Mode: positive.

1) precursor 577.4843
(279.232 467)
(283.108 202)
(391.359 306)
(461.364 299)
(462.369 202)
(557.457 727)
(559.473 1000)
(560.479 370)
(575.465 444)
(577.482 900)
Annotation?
Tentative composition C36H65O5+. (p = 0.82). RT = 344 s

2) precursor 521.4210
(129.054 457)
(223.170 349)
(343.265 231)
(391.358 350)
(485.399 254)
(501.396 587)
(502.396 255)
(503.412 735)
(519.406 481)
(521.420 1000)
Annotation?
Tentative composition C32H57O5+. (p = 0.72). RT = 324 s

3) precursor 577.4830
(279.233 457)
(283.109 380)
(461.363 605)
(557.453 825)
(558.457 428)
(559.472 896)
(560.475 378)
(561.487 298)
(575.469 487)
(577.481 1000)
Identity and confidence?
Peaks explained: 559.472 C36H63O4+, 461.363 C29H49O4+, 279.233 C18H31O2+. Tentative composition C36H65O5+. (p = 0.81). RT = 345 s

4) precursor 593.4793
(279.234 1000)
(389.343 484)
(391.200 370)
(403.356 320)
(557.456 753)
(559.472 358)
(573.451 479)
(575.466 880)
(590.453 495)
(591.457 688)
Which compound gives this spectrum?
Fragments: 575.466 C36H63O5+, 557.456 C36H61O4+, 403.356 C27H47O2+, 389.343 C26H45O2+, 279.234 C18H31O2+. Tentative composition C36H65O6+. (p = 0.83). RT = 328 s

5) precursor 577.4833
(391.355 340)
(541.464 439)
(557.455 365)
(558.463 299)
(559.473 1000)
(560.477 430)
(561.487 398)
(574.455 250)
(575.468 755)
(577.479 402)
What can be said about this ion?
Peaks explained: 559.473 C36H63O4+, 541.464 C36H61O3+, 391.355 C26H47O2+. Tentative composition C36H65O5+. (p = 0.82). RT = 361 s

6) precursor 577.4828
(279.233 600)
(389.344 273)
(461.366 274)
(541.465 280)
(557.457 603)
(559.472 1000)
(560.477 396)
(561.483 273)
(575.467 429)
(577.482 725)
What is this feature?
Fragment formulas: 559.472 C36H63O4+, 541.465 C36H61O3+, 279.233 C18H31O2+. Tentative composition C36H65O5+. (p = 0.79). RT = 343 s

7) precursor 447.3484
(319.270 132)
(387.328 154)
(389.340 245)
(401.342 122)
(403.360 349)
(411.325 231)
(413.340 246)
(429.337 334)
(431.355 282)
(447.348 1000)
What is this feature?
Ion formula C28H47O4+; adduct and structure open. (p = 0.92). RT = 320 s

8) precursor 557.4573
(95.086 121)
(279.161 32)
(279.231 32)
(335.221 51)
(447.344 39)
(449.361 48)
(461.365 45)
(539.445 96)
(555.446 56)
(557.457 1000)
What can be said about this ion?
Peaks explained: 539.445 C36H59O3+, 449.361 C28H49O4+, 335.221 C20H31O4+, 95.086 C7H11+. Tentative composition C36H61O4+. (p = 0.62). RT = 329 s

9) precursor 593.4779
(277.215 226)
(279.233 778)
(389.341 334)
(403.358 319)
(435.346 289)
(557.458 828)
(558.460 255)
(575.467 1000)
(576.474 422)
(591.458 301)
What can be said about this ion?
Ion formula C36H65O6+; adduct and structure open. (p = 0.95). RT = 332 s

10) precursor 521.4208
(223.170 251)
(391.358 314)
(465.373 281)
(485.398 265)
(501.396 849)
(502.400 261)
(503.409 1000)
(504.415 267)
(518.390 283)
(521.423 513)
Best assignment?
Tentative composition C32H57O5+. (p = 0.72). RT = 319 s

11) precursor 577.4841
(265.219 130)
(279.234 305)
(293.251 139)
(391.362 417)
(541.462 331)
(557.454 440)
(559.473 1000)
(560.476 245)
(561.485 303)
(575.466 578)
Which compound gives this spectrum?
Tentative composition C36H65O5+. (p = 0.83). RT = 360 s

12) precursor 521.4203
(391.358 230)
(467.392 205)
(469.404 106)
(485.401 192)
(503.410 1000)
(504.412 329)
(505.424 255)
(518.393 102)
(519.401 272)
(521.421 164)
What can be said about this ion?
Ion C32H57O5+; neutral C32H56O5, RDBE 5; structure open. RT = 339 s

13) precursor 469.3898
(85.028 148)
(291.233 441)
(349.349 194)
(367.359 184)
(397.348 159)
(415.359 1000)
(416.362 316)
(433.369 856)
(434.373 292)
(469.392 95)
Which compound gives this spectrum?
Tentative composition C28H53O5+. (p = 0.74). RT = 324 s

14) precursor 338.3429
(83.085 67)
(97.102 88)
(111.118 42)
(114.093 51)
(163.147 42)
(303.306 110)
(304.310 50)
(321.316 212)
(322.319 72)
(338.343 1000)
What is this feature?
The precursor loses H3N (ammonia) to 321.316. [M+H]+ of FA 22:1 amide, C22H43NO; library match, given at the level the spectrum supports. (fatty acid amide). RT = 353 s

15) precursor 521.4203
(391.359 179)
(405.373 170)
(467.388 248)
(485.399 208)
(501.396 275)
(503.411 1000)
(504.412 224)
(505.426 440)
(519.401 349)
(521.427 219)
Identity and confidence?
Formula C32H56O5 ([M+H]+), rings plus double bonds: 5. No structure assigned. RT = 338 s

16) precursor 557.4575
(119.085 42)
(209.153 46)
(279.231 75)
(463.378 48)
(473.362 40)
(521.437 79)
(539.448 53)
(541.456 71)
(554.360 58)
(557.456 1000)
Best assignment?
Ion formula C36H61O4+; adduct and structure open. (p = 0.91). RT = 349 s

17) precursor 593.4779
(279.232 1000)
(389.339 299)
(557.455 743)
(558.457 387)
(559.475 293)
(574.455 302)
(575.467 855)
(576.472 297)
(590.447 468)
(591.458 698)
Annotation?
Fragments: 575.467 C36H63O5+, 279.232 C18H31O2+. Ion formula C36H65O6+; adduct and structure open. (p = 0.96). RT = 330 s

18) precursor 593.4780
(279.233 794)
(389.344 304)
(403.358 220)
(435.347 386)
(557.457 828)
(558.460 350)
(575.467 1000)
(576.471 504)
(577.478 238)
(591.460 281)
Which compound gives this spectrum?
Ion formula C36H65O6+; adduct and structure open. (p = 0.95). RT = 332 s

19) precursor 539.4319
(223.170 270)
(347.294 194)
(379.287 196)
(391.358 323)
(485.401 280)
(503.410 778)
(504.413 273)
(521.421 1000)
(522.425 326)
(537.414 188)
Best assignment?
Tentative composition C32H59O6+. (p = 0.77). RT = 323 s.
Ranked candidates for C32H58O6 [M+H]+: 13,20-dioxodotriacontanedioic acid, O=C(O)CCCCCCCCCCCC(=O)CCCCCCC(=O)CCCCCCCCCCCC(=O)O: 10%; something else: 90%

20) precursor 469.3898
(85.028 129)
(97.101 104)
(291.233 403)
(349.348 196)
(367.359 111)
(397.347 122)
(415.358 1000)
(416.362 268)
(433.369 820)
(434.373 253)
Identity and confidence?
Tentative composition C28H53O5+. (p = 0.74). RT = 323 s

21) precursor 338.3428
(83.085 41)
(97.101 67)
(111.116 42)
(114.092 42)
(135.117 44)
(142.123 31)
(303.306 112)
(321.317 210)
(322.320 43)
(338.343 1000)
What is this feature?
Lipid FA 22:1 amide (C22H43NO, [M+H]+), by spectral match. Compound class: fatty acid amide. RT = 355 s

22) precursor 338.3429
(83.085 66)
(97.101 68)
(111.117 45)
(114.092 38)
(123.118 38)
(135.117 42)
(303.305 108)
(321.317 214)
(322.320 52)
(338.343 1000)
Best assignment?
Neutral losses: H3N (ammonia) to 321.317. C22H43NO, seen as [M+H]+: FA 22:1 amide. Double-bond position and branching are not determined. Belongs to fatty acid amide. RT = 354 s

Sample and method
Organism or sample type: Homo sapiens
Mass spectrometer: maXis
Preparation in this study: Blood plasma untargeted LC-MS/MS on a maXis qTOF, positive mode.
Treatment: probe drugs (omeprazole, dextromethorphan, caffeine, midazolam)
Method: LC-MS/MS positive mode maXis
Clinical group: before antibiotics
Material: blood plasma
Time: 480 min after dosing
Project: INN - Drug Metabolism Blood
